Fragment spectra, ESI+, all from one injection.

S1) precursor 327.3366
95.082  0.138; 109.065  0.138 (C7H9O+); 112.024  0.140; 114.100  0.158; 118.975  0.128; 152.158  0.128; 239.236  0.128 (C16H31O+ (C4H12N2 lost)); 256.265  0.560 (C16H34NO+ (C4H9N lost)); 310.309  1.000 (C20H40NO+ (NH3 lost)); 311.318  0.156
-> C20H43N2O+; most likely C20H42N2O as [M+H]+. No structure assigned. Retention time: 405 s.
Structure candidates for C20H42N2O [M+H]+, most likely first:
  0.14 palmitoylputrescine, CCCCCCCCCCCCCCCC(=O)NCCCCN
  0.06 N-(2-aminoethyl)octadecanamide, CCCCCCCCCCCCCCCCCC(=O)NCCN
  0.03 4-amino-N-hexadecylbutanamide, CCCCCCCCCCCCCCCCNC(=O)CCCN
  0.77 something else

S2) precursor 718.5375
81.072  0.120; 99.126  0.134; 184.073  0.178 (C5H15NO4P+); 282.280  0.126 (C18H36NO+); 421.226  0.200; 436.287  0.165; 575.508  0.182 (C37H67O4+ (C2H10NO4P lost)); 577.518  1.000 (C37H69O4+ (C2H8NO4P lost)); 578.524  0.617 (C33H73NO4P+ (C6H4O4 lost)); 579.526  0.176
-> Composition C39H77NO8P+; not identified further. Likely class: Glycerophospholipids. Retention time: 426 s.

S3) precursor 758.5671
138.056  0.096 (C7H8NO2+); 151.071  0.095; 164.925  0.103; 176.038  0.101; 184.075  1.000; 201.121  0.159; 233.120  0.109; 347.151  0.100; 620.868  0.096; 721.360  0.132
-> Fragments are those of a phosphatidylcholine. Mass fits PC 34:2, C42H80NO8P, as [M+H]+. Retention time: 428 s.

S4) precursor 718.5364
109.103  0.138 (C8H13+); 149.133  0.083 (C11H17+); 184.073  0.227 (C5H15NO4P+); 239.236  0.158 (C16H31O+); 282.274  0.110; 575.499  0.105; 576.503  0.106; 577.516  1.000 (C37H69O4+ (C2H8NO4P lost)); 578.520  0.445; 579.531  0.150
-> Composition C39H77NO8P+; not identified further. Likely class: Glycerophospholipids. Retention time: 456 s.

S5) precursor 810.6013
104.107  0.106 (C5H14NO+); 184.073  1.000 (C5H15NO4P+); 185.076  0.130; 201.194  0.128; 360.223  0.106; 401.266  0.101; 406.110  0.113; 513.369  0.098 (C29H54O5P+); 577.515  0.099; 810.597  0.142 (C46H85NO8P+ precursor)
-> [M+H]+ of PC 38:4, C46H84NO8P (rule-based lipid annotation). Only the total of carbons and double bonds is known. Retention time: 484 s.

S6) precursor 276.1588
146.061  0.326 (C9H8NO+ (C7H14O2 lost)); 147.067  0.353; 149.038  0.119; 175.063  1.000; 176.067  0.314; 188.067  0.216; 189.072  0.158; 202.088  0.151 (C12H12NO2+ (C4H10O lost)); 203.119  0.119; 276.158  0.168 (C16H22NO3+ precursor)
-> C16H22NO3+; most likely C16H21NO3 as [M+H]+. No structure assigned. Retention time: 522 s.

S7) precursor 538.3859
109.102  0.424 (C8H13+); 240.270  0.181 (C16H34N+); 256.268  0.312; 266.278  0.185; 283.257  0.190; 311.298  0.171; 366.368  0.449; 367.379  0.271; 397.367  1.000 (C25H49O3+ (C2H8NO4P lost)); 398.371  0.491
-> LPE 22:0, C27H56NO7P, [M+H]+; lysophosphatidylethanolamine by its class-specific fragments. Retention time: 530 s.

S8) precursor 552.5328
111.086  0.108; 264.268  1.000 (C18H34N+); 265.271  0.163; 278.284  0.146 (C19H36N+); 279.292  0.104; 282.279  0.116 (C18H36NO+); 355.066  0.091; 411.379  0.154; 412.393  0.107; 550.631  0.179
-> Level 3: Cer 18:1;O2/17:0 | C35H69NO3 | [M+H]+. Retention time: 568 s.

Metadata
Study organism: Homo sapiens
MS platform: maXis
Preparation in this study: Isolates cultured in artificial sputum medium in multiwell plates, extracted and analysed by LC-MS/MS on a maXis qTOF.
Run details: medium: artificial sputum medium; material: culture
Dataset: CF Strains ASM Media
